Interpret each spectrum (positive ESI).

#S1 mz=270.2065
strong (>30%): 175.1482 [C13H19+ (C2H9NO3 lost)] 217.1589 [C15H21O+ (2 H2O + NH3 lost)] 235.1694 [C15H23O2+ (H2O + NH3 lost)] 253.1799 [C15H25O3+ (NH3 lost)]
medium (5-30%): 81.0701 [C6H9+ (C9H19NO3 lost)] 95.0856 [C7H11+ (C8H17NO3 lost)] 97.0648 [C6H9O+ (C9H19NO2 lost)] 107.0855 [C8H11+ (C7H17NO3 lost)] 109.1012 [C8H13+ (C7H15NO3 lost)] 119.0855 [C9H11+ (C6H17NO3 lost)] 121.0648 [C8H9O+ (C7H19NO2 lost)] 121.1012 126.0914 133.1012 [C10H13+ (C5H15NO3 lost)] 135.1169 [C10H15+ (C5H13NO3 lost)] 139.0755 [C8H11O2+ (C7H17NO lost)] 144.1020 147.1169 [C11H15+ (C4H13NO3 lost)] 159.1169 [C12H15+ (C3H13NO3 lost)] 173.1325 [C13H17+ (C2H11NO3 lost)] 179.1067 189.1637 [C14H21+ (CH7NO3 lost)] 199.1481 [C15H19+ (H9NO3 lost)]
weak (<5%): 123.0805 [C8H11O+ (C7H17NO2 lost)] 157.1013 [C12H13+ (C3H15NO3 lost)] 161.0962 165.1274 [C11H17O+ (C4H11NO2 lost)] 177.1275 [C12H17O+ (C3H11NO2 lost)]
Annotation?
The ion is C15H28NO3+. Confidence 1.00. Retention 8.8 min.

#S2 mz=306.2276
strong (>30%): 169.1225 200.1646 [C11H22NO2+ (C4H10O3 lost)] 213.1487 [C12H21O3+ (C3H11NO2 lost)]
medium (5-30%): 81.0701 [C6H9+] 95.0856 [C7H11+] 109.1013 [C8H13+ (C7H19NO5 lost)] 137.0963 [C9H13O+ (C6H19NO4 lost)] 144.1020 [C7H14NO2+ (C8H18O3 lost)] 156.1385 [C9H18NO+ (C6H14O4 lost)] 165.0912 [C10H13O2+ (C5H19NO3 lost)] 197.1174 199.1329 229.1435 [C12H21O4+ (C3H11NO lost)] 257.1385
weak (<5%): 85.0649 88.0394 91.0543 100.0757 113.0961 [C7H13O+ (C8H19NO4 lost)] 119.0855 [C9H11+ (C6H21NO5 lost)] 121.1013 123.1167 127.0752 133.1011 179.1070 271.1687 288.2016 289.1819
Which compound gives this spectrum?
Likely formula C15H31NO5 ([M+H]+, ion C15H32NO5+). Confidence 0.90. Retention 8.8 min.
Candidates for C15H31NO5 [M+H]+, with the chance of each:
  CCCCN(CCCC)C(=O)OCCOCCOCCO (in silico), p=13%
  not listed, p=87%

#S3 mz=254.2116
strong (>30%): 95.0856 [C7H11+ (C8H17NO2 lost)] 208.2061 [C14H26N+ (CH2O2 lost)] 254.2117 [C15H28NO2+ (precursor)]
medium (5-30%): 79.0544 [C6H7+ (C9H21NO2 lost)] 81.0701 [C6H9+ (C9H19NO2 lost)] 83.0857 [C6H11+ (C9H17NO2 lost)] 93.0699 [C7H9+ (C8H19NO2 lost)] 97.0649 [C6H9O+ (C9H19NO lost)] 97.1012 [C7H13+ (C8H15NO2 lost)] 105.0699 [C8H9+ (C7H19NO2 lost)] 107.0855 [C8H11+ (C7H17NO2 lost)] 109.1012 [C8H13+ (C7H15NO2 lost)] 111.0805 [C7H11O+ (C8H17NO lost)] 111.1169 [C8H15+ (C7H13NO2 lost)] 121.1012 123.1169 [C9H15+ (C6H13NO2 lost)] 124.1122 [C8H14N+ (C7H14O2 lost)] 135.1168 [C10H15+ (C5H13NO2 lost)] 138.1278 [C9H16N+ (C6H12O2 lost)] 149.1326 [C11H17+ (C4H11NO2 lost)] 152.1435 [C10H18N+ (C5H10O2 lost)] 166.1591 [C11H20N+ (C4H8O2 lost)] 191.1795 [C14H23+ (CH5NO2 lost)] 201.1639 [C15H21+ (2 H2O + NH3 lost)] 209.1901 [C14H25O+ (CH3NO lost)] 218.1907 [C15H24N+ (2 H2O lost)] 226.2167 [C14H28NO+ (CO lost)] 236.2012 [C15H26NO+ (H2O lost)]
Identity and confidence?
The ion is C15H28NO2+. Confidence 0.99. Retention 8.9 min.

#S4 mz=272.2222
strong (>30%): 254.2115 [C15H28NO2+ (H2O lost)]
medium (5-30%): 81.0700 [C6H9+ (C9H21NO3 lost)] 83.0856 [C6H11+ (C9H19NO3 lost)] 95.0855 [C7H11+ (C8H19NO3 lost)] 109.1012 [C8H13+ (C7H17NO3 lost)] 121.1012 135.1168 [C10H15+ (C5H15NO3 lost)] 138.1277 [C9H16N+ (C6H14O3 lost)] 152.1434 [C10H18N+ (C5H12O3 lost)] 191.1794 [C14H23+ (CH7NO3 lost)] 208.2060 [C14H26N+ (CH2O2 + H2O lost)] 209.1900 [C14H25O+ (CH5NO2 lost)] 226.2166 [C14H28NO+ (CH2O2 lost)] 236.2009 [C15H26NO+ (2 H2O lost)]
weak (<5%): 85.1013 93.0699 97.0648 97.1012 [C7H13+ (C8H17NO3 lost)] 107.0855 111.0804 111.1168 123.1168 124.1121 149.1325 166.1590 [C11H20N+ (C4H10O3 lost)] 201.1638 218.1903 237.1850
Identity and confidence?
Likely formula C15H29NO3 ([M+H]+, ion C15H30NO3+). Confidence 0.98. Retention 8.9 min.
Candidates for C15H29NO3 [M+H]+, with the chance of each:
  15-amino-15-oxopentadecanoic acid, NC(=O)CCCCCCCCCCCCCC(=O)O (in silico), p=16%
  not listed, p=84%

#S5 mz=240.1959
strong (>30%): 111.0441 [C6H7O2+ (C8H19N lost)] 130.1591 [C8H20N+ (C6H6O2 lost)]
medium (5-30%): 128.1435 [C8H18N+ (C6H8O2 lost)] 240.1954 [C14H26NO2+ (precursor)]
weak (<5%): 105.0335 106.0368 120.0888 122.1042 140.1074 146.1044 164.0789 165.0909 186.1360 204.1467 222.1557
Which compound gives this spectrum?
The ion is C14H26NO2+. Confidence 1.00. Retention 8.9 min.

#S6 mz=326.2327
strong (>30%): 154.1226 [C9H16NO+ (C9H16O3 lost)] 172.1331 [C9H18NO2+ (C9H14O2 lost)]
medium (5-30%): 109.1011 [C8H13+]
weak (<5%): 95.0855 119.0854 137.0961 173.1172 308.2222
Which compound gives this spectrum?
The ion is C18H32NO4+. Confidence 1.00. Retention 8.9 min.

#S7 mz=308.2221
strong (>30%): 154.1227 [C9H16NO+ (C9H14O2 lost)] 273.1854 [C18H25O2+ (H2O + NH3 lost)] 290.2118 [C18H28NO2+ (H2O lost)]
medium (5-30%): 81.0701 [C6H9+] 91.0543 [C7H7+] 93.0700 [C7H9+] 95.0857 [C7H11+] 105.0700 [C8H9+] 107.0856 [C8H11+] 109.1013 [C8H13+ (C10H17NO3 lost)] 119.0855 [C9H11+ (C9H19NO3 lost)] 121.1011 131.0855 [C10H11+ (C8H19NO3 lost)] 133.1012 [C10H13+ (C8H17NO3 lost)] 135.1168 [C10H15+ (C8H15NO3 lost)] 145.1014 [C11H13+ (C7H17NO3 lost)] 147.1169 [C11H15+ (C7H15NO3 lost)] 149.0966 [C10H13O+ (C8H17NO2 lost)] 159.1170 [C12H15+ (C6H15NO3 lost)] 161.0960 [C11H13O+ (C7H17NO2 lost)] 171.1169 175.1123 [C12H15O+ (C6H15NO2 lost)] 237.1648 [C18H21+ (H9NO3 lost)] 255.1745 [C18H23O+ (2 H2O + NH3 lost)] 262.2171 [C17H28NO+ (CH2O2 lost)] 272.2003 [C18H26NO+ (2 H2O lost)] 273.1492 291.1956 [C18H27O3+ (NH3 lost)]
Identity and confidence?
The ion is C18H30NO3+. Confidence 0.99. Retention 8.9 min.

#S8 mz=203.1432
strong (>30%): 95.0492 [C6H7O+ (C8H12 lost)] 143.0856 [C11H11+ (C3H8O lost)] 145.1013 [C11H13+ (C3H6O lost)] 157.1014 [C12H13+ (C2H6O lost)] 185.1325 [C14H17+ (H2O lost)] 203.1432 [C14H19O+ (precursor)]
medium (5-30%): 81.0337 [C5H5O+ (C9H14 lost)] 81.0702 [C6H9+ (C8H10O lost)] 91.0542 [C7H7+ (C7H12O lost)] 93.0699 [C7H9+ (C7H10O lost)] 95.0855 [C7H11+ (C7H8O lost)] 105.0700 [C8H9+ (C6H10O lost)] 107.0855 [C8H11+ (C6H8O lost)] 109.0650 [C7H9O+ (C7H10 lost)] 109.1012 [C8H13+ (C6H6O lost)] 117.0699 [C9H9+ (C5H10O lost)] 119.0856 [C9H11+ (C5H8O lost)] 121.1011 129.0698 [C10H9+ (C4H10O lost)] 131.0857 [C10H11+ (C4H8O lost)] 133.1013 [C10H13+ (C4H6O lost)] 147.0805 [C10H11O+ (C4H8 lost)] 147.1170 [C11H15+ (C3H4O lost)] 159.1170 [C12H15+ (C2H4O lost)] 161.0962 [C11H13O+ (C3H6 lost)] 161.1325 [C12H17+ (C2H2O lost)] 175.1483 [C13H19+ (CO lost)] 185.0967
What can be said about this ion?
The ion is C14H19O+. Confidence 1.00. Retention 8.9 min.

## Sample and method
Source given for the study: environmental samples
Instrument: Q Exactive
Study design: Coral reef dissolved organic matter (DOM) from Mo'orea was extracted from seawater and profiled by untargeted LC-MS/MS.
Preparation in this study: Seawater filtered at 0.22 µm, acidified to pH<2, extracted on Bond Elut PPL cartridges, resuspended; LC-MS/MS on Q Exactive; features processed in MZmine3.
Method: Q Exactive LC-MS/MS, PPL extract
Material: seawater DOM (PPL extract)
Setting: coral reef, Mo'orea
Title: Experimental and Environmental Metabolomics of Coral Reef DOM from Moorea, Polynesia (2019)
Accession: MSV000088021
